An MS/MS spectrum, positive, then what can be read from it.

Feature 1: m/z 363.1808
157.1016: 38% (C12H13+)
159.1173: 33% (C12H15+)
171.1168: 36% (C13H15+)
173.0960: 31% (C12H13O+)
183.1169: 32% (C14H15+)
185.0960: 30% (C13H13O+)
187.1120: 27% (C13H15O+)
197.0962: 30% (C14H13O+)
197.1322: 41% (C15H17+)
199.1123: 26% (C14H15O+)
201.0914: 27% (C13H13O2+)
211.1116: 33% (C15H15O+)
215.1067: 32% (C14H15O2+)
225.1284: 41% (C16H17O+)
229.1224: 38% (C15H17O2+)
239.1443: 36% (C17H19O+)
243.1007: 27% (C15H15O3+)
243.1377: 53% (C16H19O2+)
253.1233: 31% (C17H17O2+)
257.1168: 30% (C16H17O3+)
257.1544: 50% (C17H21O2+)
267.1377: 40% (C18H19O2+ (loss of C2H8O4))
271.1333: 40% (C17H19O3+ (loss of C3H8O3))
271.1674: 29%
285.1123: 31% (C17H17O4+ (loss of C3H10O2))
285.1484: 71% (C18H21O3+ (loss of C2H6O3))
299.1272: 28% (C18H19O4+ (loss of C2H8O2))
299.1643: 56% (C19H23O3+ (loss of CH2O2 + H2O))
303.1228: 32% (C17H19O5+ (loss of C3H8O))
303.1591: 56% (C18H23O4+ (loss of C2H4O2))
313.1431: 37% (C19H21O4+ (loss of CH6O2))
317.1748: 50% (C19H25O4+ (loss of CH2O2))
327.1591: 37% (C20H23O4+ (loss of 2 H2O))
331.1544: 48% (C19H23O5+ (loss of CH4O))
345.1703: 92% (C20H25O5+ (loss of H2O))
363.1810: 100% (precursor)
Best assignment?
Ion formula C20H27O6+; adduct and structure open. tR 7.5 min.

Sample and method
Source given for the study: environmental samples
Acquired on: Q Exactive
Material: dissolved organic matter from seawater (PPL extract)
Extract: solid phase extraction (PPL), methanol
Method: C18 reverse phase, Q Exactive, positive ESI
Title: Lab ETNP 2017 and 2018
Tags: DOM, marine metabolomes
